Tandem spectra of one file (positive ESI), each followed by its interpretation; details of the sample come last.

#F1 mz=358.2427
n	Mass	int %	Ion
1	86.0969	14
2	89.0602	76	C4H9O2+
3	100.0760	8
4	103.0757	100	C5H11O2+
5	128.0706	13
6	133.0859	55	C6H13O3+
7	144.0655	9
8	147.1015	40	C7H15O3+
9	172.0602	65	C7H10NO4+ (C8H26O4 lost)
10	173.0638	6
11	174.0761	17	C7H12NO4+ (C8H24O4 lost)
12	177.1120	15	C8H17O4+ (C7H19NO4 lost)
13	341.2162	38	C15H33O8+ (NH3 lost)
14	342.2238	9
Ion formula C15H36NO8+; adduct and structure open. Retention 2.1 min.

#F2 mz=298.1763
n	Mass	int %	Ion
1	86.0969	3	C5H12N+
2	87.0446	3	C4H7O2+
3	89.0602	4
4	95.0859	2	C7H11+
5	103.0393	3	C4H7O3+ (C10H17N3O lost)
6	114.0664	15	C4H8N3O+ (C10H16O3 lost)
7	127.0503	2	C5H7N2O2+ (C9H17NO2 lost)
8	133.0859	3
9	140.0454	5	C5H6N3O2+ (C9H18O2 lost)
10	252.1711	3	C13H22N3O2+ (CH2O2 lost)
11	266.1498	2	C13H20N3O3+ (CH4O lost)
12	280.1654	48	C14H22N3O3+ (H2O lost)
13	281.1678	9
14	298.1759	100	precursor
Level 4: C14H23N3O4 | [M+H]+. Retention 1.8 min.

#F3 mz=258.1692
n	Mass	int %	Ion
1	84.0813	36	C5H10N+ (C8H14O4 lost)
2	86.0605	40	C4H8NO+ (C9H16O3 lost)
3	86.0969	28	C5H12N+ (C8H12O4 lost)
4	121.0649	19	C8H9O+ (C5H15NO3 lost)
5	138.0912	11	C8H12NO+ (C5H12O3 lost)
6	194.1538	100	C12H20NO+ (CH2O2 + H2O lost)
7	195.1575	15
8	198.1487	47	C11H20NO2+ (C2H4O2 lost)
9	200.1644	19	C11H22NO2+ (C2H2O2 lost)
10	212.1642	40	C12H22NO2+ (CH2O2 lost)
11	214.1833	12
12	222.1485	23	C13H20NO2+ (2 H2O lost)
13	240.1638	25
14	242.1785	21
Ion C13H24NO4+, likely [M+H]+ of C13H23NO4; structure open. Retention 2.1 min.

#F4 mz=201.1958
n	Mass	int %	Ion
1	85.0653	8
2	86.0969	100	C5H12N+ (C6H13NO lost)
3	87.1001	6
4	99.0808	10	C6H11O+ (C5H14N2 lost)
5	103.1233	10	C5H15N2+ (C6H10O lost)
6	128.1071	4	C7H14NO+ (C4H11N lost)
7	183.1489	5
8	184.1333	23
9	184.1694	43	C11H22NO+ (NH3 lost)
10	185.1729	6
11	201.1960	75	precursor
[M+H]+ of C11H24N2O; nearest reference CCCCCC(=O)NCCCCCN, or a close isomer. Retention 1.9 min.

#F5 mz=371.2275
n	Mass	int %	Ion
1	87.0446	10	C4H7O2+
2	89.0602	100	C4H9O2+
3	90.0634	5
4	103.0393	46	C4H7O3+
5	103.0756	5	C5H11O2+
6	133.0859	59	C6H13O3+
7	134.0892	4
8	147.0650	8	C6H11O4+
9	177.1120	13	C8H17O4+ (C8H18O5 lost)
10	191.0913	4
11	279.1435	6
12	280.1667	4
13	309.1537	4
14	371.2274	5	precursor
Ion formula C16H35O9+; adduct and structure open. Class: Organooxygen compounds. Possibly formed in the source. Retention 1.9 min.

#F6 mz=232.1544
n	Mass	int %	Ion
1	84.0814	5	C5H10N+ (C6H12O4 lost)
2	86.0970	7	C5H12N+ (C6H10O4 lost)
3	109.1015	6	C8H13+ (C3H9NO4 lost)
4	133.1012	5	C10H13+ (CH9NO4 lost)
5	151.1117	4	C10H15O+ (CH7NO3 lost)
6	154.1226	30	C9H16NO+ (C2H6O3 lost)
7	160.0756	4
8	168.1382	10	C10H18NO+ (CH2O2 + H2O lost)
9	172.1331	100	C9H18NO2+ (C2H4O2 lost)
10	173.1367	11
11	186.1488	9	C10H20NO2+ (CH2O2 lost)
12	196.1331	10	C11H18NO2+ (2 H2O lost)
13	214.1437	9	C11H20NO3+ (H2O lost)
14	232.1543	45	precursor
Ion formula C11H22NO4+; adduct and structure open. Retention 1.9 min.

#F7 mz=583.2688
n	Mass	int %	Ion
1	86.0970	6
2	87.0445	11	C4H7O2+
3	89.0602	84	C4H9O2+
4	98.9856	8
5	113.0599	8	C6H9O2+
6	124.9999	100	C2H6O4P+
7	133.0860	48	C6H13O3+
8	169.0259	32	C4H10O5P+
9	177.1120	13	C8H17O4+
10	201.1962	7
11	213.0553	7	C13H9O3+
12	257.0779	9	C8H18O7P+
13	301.1052	8	C10H22O8P+
14	463.2515	11
Ion C22H48O15P+, likely [M+H]+ of C22H47O15P; structure open. Class: Organic phosphoric acids and derivatives. Retention 2.0 min.
Possible structures for C22H47O15P [M+H]+ (probability): O=P(O)(O)OCCOCCOCCOCCOCCOCCOCCOCCOCCOCCOCCO (in silico) 0.20 | none of these 0.80

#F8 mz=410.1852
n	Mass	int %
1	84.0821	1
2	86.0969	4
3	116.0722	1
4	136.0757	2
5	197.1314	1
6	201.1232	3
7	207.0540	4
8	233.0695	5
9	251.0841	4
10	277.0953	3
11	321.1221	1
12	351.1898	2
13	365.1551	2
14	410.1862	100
No annotation. Retention 1.9 min.

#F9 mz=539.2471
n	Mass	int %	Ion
1	87.0445	8	C4H7O2+
2	89.0602	84	C4H9O2+
3	98.9846	7	H4O4P+
4	113.0599	5	C6H9O2+
5	124.9999	100	C2H6O4P+
6	133.0859	48	C6H13O3+
7	135.0110	5
8	169.0259	32	C4H10O5P+
9	177.1120	13	C8H17O4+
10	213.0521	8	C6H14O6P+
11	257.0780	8	C8H18O7P+
12	301.1043	7	C10H22O8P+
13	419.2248	13
14	539.2463	26	precursor
Ion C20H44O14P+, likely [M+H]+ of C20H43O14P; structure open. Retention 1.9 min.
Possible structures for C20H43O14P [M+H]+ (probability): O=P(O)(O)OCCOCCOCCOCCOCCOCCOCCOCCOCCOCCO (in silico) 0.09 | O=P(O)(OCCOCCOCCOCCOCCO)OCCOCCOCCOCCOCCO (in silico) 0.08 | none of these 0.83

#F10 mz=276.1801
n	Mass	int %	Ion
1	102.0553	40	C4H8NO2+ (C9H18O3 lost)
2	120.0810	25	C8H10N+ (C5H16O5 lost)
3	145.1010	14	C11H13+ (C2H13NO5 lost)
4	149.0959	26	C10H13O+ (C3H13NO4 lost)
5	166.0858	18
6	173.0959	13	C12H13O+ (CH13NO4 lost)
7	182.1538	20	C11H20NO+ (C2H6O4 lost)
8	184.1330	91	C10H18NO2+ (C3H8O3 lost)
9	191.1063	44	C12H15O2+ (CH11NO3 lost)
10	208.1328	20	C12H18NO2+ (CH8O3 lost)
11	223.1326	23	C13H19O3+ (2 H2O + NH3 lost)
12	226.1434	67	C12H20NO3+ (CH6O2 lost)
13	258.1696	29	C13H24NO4+ (H2O lost)
14	276.1803	100	precursor
Ion C13H26NO5+, likely [M+H]+ of C13H25NO5; structure open. Retention 2.2 min.

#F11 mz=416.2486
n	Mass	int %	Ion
1	87.0445	4
2	89.0602	100	C4H9O2+
3	90.0634	5
4	117.0548	4
5	133.0859	72	C6H13O3+
6	134.0892	6
7	177.1119	24	C8H17O4+
8	205.1067	8	C9H17O5+
9	221.1382	4
10	283.1750	3
11	327.2009	3
12	371.2270	26	C16H35O9+ (CH3NO lost)
13	372.2303	6
14	399.2216	10	C17H35O10+ (NH3 lost)
Ion C17H38NO10+, likely [M+NH4]+ of C17H34O10; structure open. Retention 2.3 min.
Possible structures for C17H34O10 [M+NH4]+ (probability): O=COCCOCCOCCOCCOCCOCCOCCOCCO (in silico) 0.20 | none of these 0.80

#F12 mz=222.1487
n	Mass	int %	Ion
1	81.0704	4	C6H9+ (C7H11NO2 lost)
2	93.0575	2
3	106.0653	3	C7H8N+ (C6H12O2 lost)
4	121.0649	5
5	176.1432	10	C12H18N+ (CH2O2 lost)
6	204.1381	79	C13H18NO+ (H2O lost)
7	205.1414	14
8	222.1486	100	precursor
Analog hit: 5-acetyl-2,6-dimethyl-2,3-dihydro-1H-pyridin-4-one | CC(=O)C1=C(C)NC(C)CC1=O | [M+H]+ | delta +54.0470 | +C4H6. So [M+H]+ of C13H19NO2. The formula is firmer than the structure. Retention 2.1 min.

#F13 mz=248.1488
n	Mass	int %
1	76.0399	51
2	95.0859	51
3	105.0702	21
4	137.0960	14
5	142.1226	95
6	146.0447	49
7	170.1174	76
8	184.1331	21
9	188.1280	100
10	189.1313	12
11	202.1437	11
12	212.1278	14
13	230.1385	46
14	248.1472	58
No annotation. Retention 1.9 min.

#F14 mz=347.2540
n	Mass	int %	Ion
1	84.0813	6	C5H10N+
2	85.0402	17	C3H5N2O+
3	86.0969	81	C5H12N+
4	87.1001	4
5	103.1233	6	C5H15N2+
6	170.1174	8	C9H16NO2+ (C8H19NO3 lost)
7	237.1958	15	C14H25N2O+ (C3H10O4 lost)
8	238.1797	5	C14H24NO2+ (C3H11NO3 lost)
9	255.2065	11	C14H27N2O2+ (C3H8O3 lost)
10	275.1097	15
11	288.1800	4	C14H26NO5+ (C3H9N lost)
12	311.2318	3
13	329.2426	16	C17H33N2O4+ (H2O lost)
14	347.2537	100	precursor
Ion C17H35N2O5+, likely [M+H]+ of C17H34N2O5; structure open. Retention 2.0 min.
Possible structures for C17H34N2O5 [M+H]+ (probability): NCCCCCNC(=O)CCCCCCCC(=O)OCC(O)CO (in silico) 0.13 | NCCCCNC(=O)CCCCCCCCC(=O)OCC(O)CO (in silico) 0.04 | none of these 0.83

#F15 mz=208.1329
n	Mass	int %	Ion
1	92.0499	6	C6H6N+ (C6H12O2 lost)
2	106.0653	3
3	121.0649	11	C8H9O+ (C4H9NO lost)
4	162.1275	4	C11H16N+ (CH2O2 lost)
5	181.1334	3
6	190.1225	87	C12H16NO+ (H2O lost)
7	191.1259	14
8	208.1330	100	precursor
Ion formula C12H18NO2+; adduct and structure open. Class: Pyridines and derivatives. Retention 1.8 min.

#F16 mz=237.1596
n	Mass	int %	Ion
1	84.0814	3	C5H10N+ (C8H11NO2 lost)
2	86.0970	3	C5H12N+ (C8H9NO2 lost)
3	89.0602	7
4	121.0649	2	C8H9O+ (C5H12N2O lost)
5	129.1023	2	C6H13N2O+ (C7H8O lost)
6	133.0859	3
7	135.0932	2
8	190.0748	2
9	216.0542	2
10	219.1491	24	C13H19N2O+ (H2O lost)
11	220.1353	2
12	220.1555	4
13	234.0646	5
14	237.1595	100	precursor
Ion formula C13H21N2O2+; adduct and structure open. Retention 1.9 min.

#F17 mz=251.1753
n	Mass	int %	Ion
1	86.0969	100	C5H12N+ (C9H11NO2 lost)
2	87.1002	6
3	105.0702	3
4	121.0649	51	C8H9O+ (C6H14N2O lost)
5	122.0682	5
6	138.0219	4
7	138.0913	40	C8H12NO+ (C6H11NO lost)
8	139.0948	4
9	206.0694	4
10	224.0804	5
11	234.1481	7
12	248.0804	3
13	251.1753	29	precursor
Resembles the [M+H]+ spectrum of Ile-Tyr (CCC(C)C(N)C(=O)NC(Cc1ccc(O)cc1)C(=O)O, m/z 295.1652); the precursor differs by -CO2. Ion C14H23N2O2+, neutral C14H22N2O2. The link is tentative. Retention 2.1 min.

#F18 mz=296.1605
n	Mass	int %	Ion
1	95.0859	4
2	114.0664	40	C4H8N3O+ (C10H14O3 lost)
3	121.0649	8	C8H9O+ (C6H13N3O3 lost)
4	140.0453	4	C5H6N3O2+ (C9H16O2 lost)
5	250.1553	4
6	278.1496	100	C14H20N3O3+ (H2O lost)
7	279.1506	18
8	296.1596	36	precursor
Ion C14H22N3O4+, likely [M+H]+ of C14H21N3O4; structure open. Retention 2.2 min.

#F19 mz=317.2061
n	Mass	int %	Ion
1	84.0813	100	C5H10N+
2	85.0845	6
3	86.0969	8	C5H12N+
4	129.1023	6	C6H13N2O+ (C9H16O4 lost)
5	130.0863	20	C6H12NO2+ (C9H17NO3 lost)
6	132.0292	8	C4H6NO4+ (C11H23NO lost)
7	147.1125	5	C6H15N2O2+ (C9H14O3 lost)
8	242.1747	8	C13H24NO3+ (C2H5NO2 lost)
9	253.1907	6	C14H25N2O2+ (CH2O2 + H2O lost)
10	254.1745	21	C14H24NO3+ (CH5NO2 lost)
11	271.2012	9	C14H27N2O3+ (CH2O2 lost)
12	299.1967	5	C15H27N2O4+ (H2O lost)
13	300.1784	5
14	317.2070	51	precursor
Best ion formula, uncertain: C15H29N2O5+. Retention 2.0 min.

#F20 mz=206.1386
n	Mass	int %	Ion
1	88.0398	38	C3H6NO2+ (C6H14O2 lost)
2	90.0554	13	C3H8NO2+ (C6H12O2 lost)
3	91.0547	15	C7H7+ (C2H13NO4 lost)
4	95.0859	4	C7H11+ (C2H9NO4 lost)
5	100.0397	15	C4H6NO2+ (C5H14O2 lost)
6	101.0476	12
7	114.0552	5
8	118.0501	100	C4H8NO3+ (C5H12O lost)
9	119.0536	5
10	120.0809	6	C8H10N+ (CH10O4 lost)
11	128.1071	7	C7H14NO+ (C2H6O3 lost)
12	146.1175	23	C7H16NO2+ (C2H4O2 lost)
13	190.0861	11
14	206.1384	21	precursor
Ion formula C9H20NO4+; adduct and structure open. Retention 2.0 min.

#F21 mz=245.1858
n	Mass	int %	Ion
1	84.0813	14	C5H10N+ (C7H15NO3 lost)
2	86.0969	100	C5H12N+ (C7H13NO3 lost)
3	87.1002	6
4	130.0862	5
5	132.1019	3	C6H14NO2+ (C6H11NO lost)
6	182.1538	6
7	186.1124	3
8	228.1592	8
9	245.1857	14	precursor
C12H24N2O3, [M+H]+: Leucylleucine or an isomer (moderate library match). CC(C)CC(N)C(=O)NC(CC(C)C)C(=O)O Ambiguous: H-Leu-Ile-OH (CCC(C)C(NC(=O)C(N)CC(C)C)C(=O)O) fits too. Retention 1.8 min.

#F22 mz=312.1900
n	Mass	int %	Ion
1	84.0813	9	C5H10N+
2	89.0602	7
3	100.0760	8	C5H10NO+
4	114.0664	100	C4H8N3O+ (C11H18O3 lost)
5	115.0698	5
6	123.0554	7	C6H7N2O+ (C9H19NO3 lost)
7	128.0706	74	C6H10NO2+ (C9H16N2O2 lost)
8	133.0859	3
9	140.0453	3
10	250.1396	6
11	269.1359	4
12	294.1808	32	C15H24N3O3+ (H2O lost)
13	295.1650	4	C15H23N2O4+ (NH3 lost)
14	312.1915	97	precursor
Precursor ion composition C15H26N3O4+; no structure assigned. Retention 2.2 min.

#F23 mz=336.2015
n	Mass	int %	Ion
1	88.0398	8	C3H6NO2+
2	166.1226	11	C10H16NO+ (C5H14O6 lost)
3	182.1539	16	C11H20NO+ (C4H10O6 lost)
4	184.1331	100	C10H18NO2+ (C5H12O5 lost)
5	185.1365	13
6	208.1330	8	C12H18NO2+ (C3H12O5 lost)
7	226.1435	10	C12H20NO3+ (C3H10O4 lost)
8	244.1542	4	C12H22NO4+ (C3H8O3 lost)
9	258.1696	5	C13H24NO4+ (C2H6O3 lost)
10	276.1805	5	C13H26NO5+ (C2H4O2 lost)
11	282.1697	4
12	300.1802	10	C15H26NO5+ (2 H2O lost)
13	318.1900	6
14	336.2013	61	precursor
C15H30NO7+ fits the precursor and fragments; [M+H]+ of C15H29NO7. Structure not assigned. Retention 1.9 min.

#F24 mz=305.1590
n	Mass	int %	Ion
1	83.0861	79	C6H11+
2	86.0969	15
3	93.0703	18	C7H9+
4	95.0860	15	C7H11+
5	102.0554	15
6	111.0807	53	C7H11O+ (C7H14O6 lost)
7	121.1013	26
8	157.0858	31	C8H13O3+ (C6H12O4 lost)
9	167.1065	13	C10H15O2+ (C4H10O5 lost)
10	175.0964	100	C8H15O4+ (C6H10O3 lost)
11	213.1120	22	C11H17O4+ (C3H8O3 lost)
12	231.1226	15	C11H19O5+ (C3H6O2 lost)
13	244.1902	15
14	305.1584	76	precursor
Best formula C14H24O7 as [M+H]+; not identified further. Retention 2.2 min.

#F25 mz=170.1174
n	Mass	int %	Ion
1	79.0547	34	C6H7+ (C3H9NO2 lost)
2	81.0704	13	C6H9+ (C3H7NO2 lost)
3	83.0860	60	C6H11+ (C3H5NO2 lost)
4	93.0702	18	C7H9+ (C2H7NO2 lost)
5	97.1015	100	C7H13+ (C2H3NO2 lost)
6	100.1123	13	C6H14N+ (C3H2O2 lost)
7	107.0857	89	C8H11+ (CH5NO2 lost)
8	109.1013	15	C8H13+ (CH3NO2 lost)
9	124.1121	47	C8H14N+ (CH2O2 lost)
10	125.0961	95	C8H13O+ (CH3NO lost)
11	135.0803	42	C9H11O+ (H2O + NH3 lost)
12	142.1225	36	C8H16NO+ (CO lost)
13	153.0907	20	C9H13O2+ (NH3 lost)
14	170.1173	68	precursor
Ion formula C9H16NO2+; adduct and structure open. Retention 2.1 min.

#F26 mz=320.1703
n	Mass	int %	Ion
1	76.0399	12	C2H6NO2+
2	84.0813	13	C5H10N+
3	127.0882	12
4	146.0448	19	C5H8NO4+ (C9H18O3 lost)
5	196.1332	48	C11H18NO2+ (C3H8O5 lost)
6	214.1436	49	C11H20NO3+ (C3H6O4 lost)
7	238.1434	24	C13H20NO3+ (CH6O4 lost)
8	242.1385	67	C12H20NO4+ (C2H6O3 lost)
9	243.1421	11
10	256.1542	49	C13H22NO4+ (CH2O2 + H2O lost)
11	257.1575	10
12	260.1489	33	C12H22NO5+ (C2H4O2 lost)
13	284.1491	35	C14H22NO5+ (2 H2O lost)
14	320.1722	100	precursor
Ion C14H26NO7+, likely [M+H]+ of C14H25NO7; structure open. Retention 1.9 min.

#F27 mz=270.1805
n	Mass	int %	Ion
1	112.0872	23	C5H10N3+ (C8H14O3 lost)
2	114.0664	13	C4H8N3O+ (C9H16O2 lost)
3	154.1225	3	C9H16NO+ (C4H8N2O2 lost)
4	168.0766	13	C7H10N3O2+ (C6H14O lost)
5	206.1651	22	C12H20N3+ (CH2O2 + H2O lost)
6	224.1758	7	C12H22N3O+ (CH2O2 lost)
7	226.1925	6	C12H24N3O+ (CO2 lost)
8	234.1599	20	C13H20N3O+ (2 H2O lost)
9	236.1640	5
10	252.1705	72	C13H22N3O2+ (H2O lost)
11	253.1730	10
12	253.1924	3
13	254.1734	4
14	270.1807	100	precursor
Ion C13H24N3O3+, likely [M+H]+ of C13H23N3O3; structure open. Retention 2.2 min.

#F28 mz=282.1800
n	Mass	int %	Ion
1	87.0446	13	C4H7O2+ (C10H17N3O lost)
2	89.0602	37
3	95.0608	100	C5H7N2+ (C9H17NO3 lost)
4	112.0872	54	C5H10N3+ (C9H14O3 lost)
5	114.0664	94	C4H8N3O+ (C10H16O2 lost)
6	115.0755	10	C6H11O2+ (C8H13N3O lost)
7	121.0860	12
8	131.0703	12	C6H11O3+ (C8H13N3 lost)
9	133.0859	26
10	190.1225	27	C12H16NO+ (C2H8N2O2 lost)
11	207.1226	14
12	264.1711	17	C14H22N3O2+ (H2O lost)
13	265.1522	9
14	282.1815	95	precursor
Level 4: C14H23N3O3 | [M+H]+. Retention 1.9 min.

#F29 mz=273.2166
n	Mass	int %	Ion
1	85.0402	3
2	86.0969	77	C5H12N+ (C9H17NO3 lost)
3	87.1002	4
4	88.0397	3	C3H6NO2+ (C11H23NO lost)
5	103.1233	5	C5H15N2+ (C9H14O3 lost)
6	125.0961	3	C8H13O+ (C6H16N2O2 lost)
7	152.1069	3
8	170.1174	7	C9H16NO2+ (C5H13NO lost)
9	237.1958	18	C14H25N2O+ (2 H2O lost)
10	238.1796	7	C14H24NO2+ (H2O + NH3 lost)
11	238.1999	3
12	255.2064	11	C14H27N2O2+ (H2O lost)
13	256.1890	4
14	273.2168	100	precursor
Ion C14H29N2O3+, likely [M+H]+ of C14H28N2O3; structure open. Retention 2.1 min.
Possible structures for C14H28N2O3 [M+H]+ (probability): NCCCCCNC(=O)CCCCCCCC(=O)O (in silico) 0.20 | none of these 0.80

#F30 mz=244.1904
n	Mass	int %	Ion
1	95.0859	7	C7H11+ (C6H15NO3 lost)
2	97.1015	4	C7H13+ (C6H13NO3 lost)
3	107.0858	5	C8H11+ (C5H15NO3 lost)
4	109.1014	16	C8H13+ (C5H13NO3 lost)
5	125.0962	8	C8H13O+ (C5H13NO2 lost)
6	135.0804	3
7	152.1068	7
8	153.0909	5
9	170.1174	25	C9H16NO2+ (C4H10O lost)
10	184.1330	9	C10H18NO2+ (C3H8O lost)
11	189.1121	3
12	226.1799	21	C13H24NO2+ (H2O lost)
13	227.1834	4
14	244.1904	100	precursor
Ion formula C13H26NO3+; adduct and structure open. Retention 2.1 min.

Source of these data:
Organism: Homo sapiens
Instrument: Q Exactive
Preparation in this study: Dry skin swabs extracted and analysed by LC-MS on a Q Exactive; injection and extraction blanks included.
Material: skin swab, left hip (dry swab)
Time: 18 days since placement
Clinical group: post rupture
Project: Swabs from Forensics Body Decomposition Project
Keywords: Corpse, Swab, Decomposition
MassIVE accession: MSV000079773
